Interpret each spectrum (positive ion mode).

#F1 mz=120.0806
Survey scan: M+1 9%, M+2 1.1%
55.9346;0.036 | 65.0386;0.024 | 77.0385;0.033 C6H5+ | 91.0543;0.137 C7H7+ | 93.0700;0.112 C7H9+ | 95.0492;0.154 | 103.0543;0.768 C8H7+ | 105.0448;0.088 | 106.0041;0.035 | 120.0809;1.000 precursor
Interpretation: Composition C8H10N+; not identified further. Possibly formed in the source. (p = 1.00). Observed at 2.0 min. Collision energy 60.

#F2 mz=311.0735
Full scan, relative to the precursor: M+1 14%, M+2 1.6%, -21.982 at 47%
55.0542;0.036 C4H7+ | 69.0696;0.025 | 96.1086;0.027 | 149.0211;0.638 C6H6NaO3+ | 151.1225;0.031 | 185.0428;0.161 C6H10NaO5+ | 311.0740;1.000 precursor
Interpretation: Composition C12H16NaO8+; not identified further. (p = 0.99). Observed at 2.2 min. Collision energy 60.
Possible structures for C12H16O8 [M+Na]+ (probability): Glucosylisomaltol, CC(=O)c1occc1OC1OC(CO)C(O)C(O)C1O, p=7%; Cc1occc(=O)c1OC1OC(CO)C(O)C(O)C1O, p=6%; none of these, p=87%

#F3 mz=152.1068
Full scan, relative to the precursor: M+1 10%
58.0653;0.044 C3H8N+ | 65.0386;0.038 | 91.0543;1.000 C7H7+ | 152.1071;0.069 precursor
Interpretation: Composition C9H14NO+; not identified further. Class: Benzene and substituted derivatives. (p = 0.99). Observed at 2.7 min. Collision energy 60.

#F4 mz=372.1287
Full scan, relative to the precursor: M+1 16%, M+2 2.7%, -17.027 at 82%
79.0542;0.053 C6H7+ | 89.0386;0.526 C7H5+ | 95.0491;0.051 C6H7O+ | 107.0492;0.055 C7H7O+ | 117.0336;0.237 C8H5O+ | 135.0441;0.372 C8H7O2+ | 145.0285;0.161 C9H5O2+ | 163.0391;1.000 C9H7O3+
Interpretation: C16H22NO9+; most likely C16H18O9 as [M+NH4]+. No structure assigned. Class: Cinnamic acids and derivatives. (p = 0.95). Observed at 2.7 min. Collision energy 60.
Possible structures for C16H18O9 [M+NH4]+ (probability): Chlorogenic Acid, O=C(C=Cc1ccc(O)c(O)c1)OC1CC(O)(C(=O)O)CC(O)C1O, p=10%; none of these, p=90%

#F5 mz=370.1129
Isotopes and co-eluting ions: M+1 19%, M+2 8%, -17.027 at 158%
65.0386;0.171 C5H5+ | 67.0543;0.311 C5H7+ | 77.0386;0.221 C6H5+ | 83.0491;0.419 C5H7O+ | 85.0285;0.093 C4H5O2+ | 95.0492;1.000 C6H7O+ | 105.0337;0.379 C7H5O+ | 105.0446;0.207 | 107.0492;0.302 C7H7O+ | 111.0441;0.355 C6H7O2+ | 123.0441;0.184 C7H7O2+ | 129.0547;0.143 C6H9O3+ | 133.0285;0.731 C8H5O2+ | 139.0391;0.244 C7H7O3+ | 151.0391;0.275 C8H7O3+ | 157.0497;0.154 C7H9O4+ | 161.0236;0.179 C9H5O3+ | 179.0340;0.842 C9H7O4+
Interpretation: Composition C16H20NO9+; not identified further. (p = 0.99). Observed at 2.8 min. Collision energy 60.

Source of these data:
MS platform: Thermo Q Exactive Orbitrap
Study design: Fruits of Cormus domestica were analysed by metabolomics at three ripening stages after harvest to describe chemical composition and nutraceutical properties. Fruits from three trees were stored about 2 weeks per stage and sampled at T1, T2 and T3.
Run type: pooled QC
Method: positive mode, data-dependent top5 MS2
This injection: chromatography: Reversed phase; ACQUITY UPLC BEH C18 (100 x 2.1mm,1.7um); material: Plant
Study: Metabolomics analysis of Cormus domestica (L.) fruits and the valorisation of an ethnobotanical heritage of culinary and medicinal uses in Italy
